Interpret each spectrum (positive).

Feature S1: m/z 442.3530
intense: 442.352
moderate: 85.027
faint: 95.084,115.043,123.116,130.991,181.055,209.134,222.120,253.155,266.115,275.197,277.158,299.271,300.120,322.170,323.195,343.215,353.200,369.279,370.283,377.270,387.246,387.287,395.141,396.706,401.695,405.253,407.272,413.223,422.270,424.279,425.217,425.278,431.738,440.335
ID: [M+H]+ of CAR 18:1;O, C25H47NO5 (rule-based lipid annotation). Only the carbons, unsaturation and extra oxygens of the chain are known. Retention time: 368 s.
Annotated peaks: 115.043 C8H5N+• | 299.271 C22H35+ | 442.352 precursor

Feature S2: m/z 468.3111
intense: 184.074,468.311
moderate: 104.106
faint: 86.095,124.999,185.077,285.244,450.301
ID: [M+H]+ of LPC 14:0, C22H46NO7P (rule-based lipid annotation). Retention time: 401 s.
Annotated peaks: 104.106 C5H14NO+ | 124.999 C2H6O4P+ | 184.074 C12H10NO+ | 468.311 precursor

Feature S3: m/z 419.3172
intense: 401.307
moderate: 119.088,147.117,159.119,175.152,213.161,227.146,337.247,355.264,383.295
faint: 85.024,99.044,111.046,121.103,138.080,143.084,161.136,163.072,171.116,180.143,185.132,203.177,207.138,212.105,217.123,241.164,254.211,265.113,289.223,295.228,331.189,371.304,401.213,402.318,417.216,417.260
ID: The ion is C26H43O4+. Likely class: Steroids and steroid derivatives. Retention time: 398 s.
Ranked candidates for C26H42O4 [M+H]+: CCC1C(=O)C2C3CCC(C(C)CCC(=O)O)C3(C)CCC2C2(C)CCC(O)CC12 0.17 | CC(=O)C1CC(O)CC2CCC3C4CCC(C(C)CCC(=O)O)C4(C)CCC3C21C 0.07 | CCOC(=O)CCC(C)C1CCC2C3CCC4CC(=O)CCC4(C)C3CC(O)C12C (in silico) 0.06 | none of these 0.70
Annotated peaks: 99.044 C5H7O2+ | 143.084 C11H11+ | 147.117 C11H15+ | 171.116 C13H15+ | 185.132 C14H17+ | 207.138 C13H19O2+ | 217.123 C14H17O2+ | 295.228 C18H31O3+ | 355.264 C24H35O2+ loss of C2H8O2 | 383.295 C26H39O2+ loss of 2 H2O | 401.307 C26H41O3+ loss of H2O

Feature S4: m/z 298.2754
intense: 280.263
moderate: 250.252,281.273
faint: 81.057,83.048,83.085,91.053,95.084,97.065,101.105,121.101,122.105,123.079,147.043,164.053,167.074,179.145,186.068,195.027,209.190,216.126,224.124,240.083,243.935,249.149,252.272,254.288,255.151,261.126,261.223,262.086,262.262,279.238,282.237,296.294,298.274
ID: The ion is C18H36NO2+. Retention time: 384 s.
Annotated peaks: 83.048 C5H7O+ | 83.085 C6H11+ | 97.065 C6H9O+ | 121.101 C9H13+ | 209.190 C14H25O+ loss of C4H11NO | 250.252 C17H32N+ loss of CH4O2 | 280.263 C18H34NO+ loss of H2O | 298.274 precursor

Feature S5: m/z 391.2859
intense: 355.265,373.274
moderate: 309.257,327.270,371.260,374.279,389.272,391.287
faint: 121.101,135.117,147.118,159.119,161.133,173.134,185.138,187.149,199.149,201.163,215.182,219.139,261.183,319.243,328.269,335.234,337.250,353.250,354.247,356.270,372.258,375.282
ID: The ion is C24H39O4+. Likely class: Steroids and steroid derivatives. Retention time: 359 s.
Annotated peaks: 121.101 C9H13+ | 135.117 C10H15+ | 161.133 C12H17+ | 187.149 C14H19+ | 199.149 C15H19+ | 201.163 C15H21+ | 219.139 C14H19O2+ | 261.183 C17H25O2+ | 309.257 C23H33+ loss of CH6O4 | 319.243 C24H31+ loss of H8O4 | 337.250 C24H33O+ loss of 3 H2O | 355.265 C24H35O2+ loss of 2 H2O | 373.274 C24H37O3+ loss of H2O | 391.287 precursor

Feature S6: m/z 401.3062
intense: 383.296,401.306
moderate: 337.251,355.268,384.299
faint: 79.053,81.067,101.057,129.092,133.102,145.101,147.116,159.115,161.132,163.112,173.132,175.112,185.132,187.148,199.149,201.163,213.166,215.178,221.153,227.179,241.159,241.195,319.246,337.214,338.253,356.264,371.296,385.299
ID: The ion is C26H41O3+. Likely class: Steroids and steroid derivatives. Retention time: 396 s.
Annotated peaks: 79.053 C6H7+ | 133.102 C10H13+ | 145.101 C11H13+ | 147.116 C11H15+ | 161.132 C12H17+ | 163.112 C11H15O+ | 173.132 C13H17+ | 175.112 C12H15O+ | 185.132 C14H17+ | 187.148 C14H19+ | 199.149 C15H19+ | 201.163 C15H21+ | 215.178 C16H23+ | 221.153 C14H21O2+ | 227.179 C17H23+ | 241.159 C17H21O+ | 241.195 C18H25+ | 337.251 C24H33O+ loss of C2H8O2 | 371.296 C25H39O2+ loss of CH2O | 383.296 C26H39O2+ loss of H2O | 401.306 precursor

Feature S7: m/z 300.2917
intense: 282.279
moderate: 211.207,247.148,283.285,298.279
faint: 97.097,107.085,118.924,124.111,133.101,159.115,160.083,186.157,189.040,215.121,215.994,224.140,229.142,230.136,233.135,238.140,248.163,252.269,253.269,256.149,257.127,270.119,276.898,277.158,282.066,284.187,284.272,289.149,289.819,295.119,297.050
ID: The ion is C18H38NO2+. Retention time: 416 s.
Annotated peaks: 107.085 C8H11+ | 124.111 C8H14N+ | 133.101 C10H13+ | 252.269 C17H34N+ loss of CH4O2 | 282.279 C18H36NO+ loss of H2O

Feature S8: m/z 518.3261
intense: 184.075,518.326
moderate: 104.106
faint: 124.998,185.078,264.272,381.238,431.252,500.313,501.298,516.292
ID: lysophosphatidylcholine; LPC 18:3; C26H48NO7P; [M+H]+. Retention time: 415 s.
Annotated peaks: 104.106 C5H14NO+ | 184.075 C12H10NO+ | 381.238 C18H38O6P+ | 500.313 C26H47NO6P+ loss of H2O | 501.298 C26H46O7P+ loss of NH3 | 518.326 precursor

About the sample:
Organism or sample type: Mus musculus
Instrument: maXis
Preparation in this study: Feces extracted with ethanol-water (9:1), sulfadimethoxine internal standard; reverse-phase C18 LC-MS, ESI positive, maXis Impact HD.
Health: obese no IgA
Strain: C57Bl/6
Extract: ethanol-water (9:1)
Antibiotics: none
Treatment: high-fat diet
Time: 11 months
Method: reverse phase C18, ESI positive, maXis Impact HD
Genotype: Iga knockout
Material: feces
Data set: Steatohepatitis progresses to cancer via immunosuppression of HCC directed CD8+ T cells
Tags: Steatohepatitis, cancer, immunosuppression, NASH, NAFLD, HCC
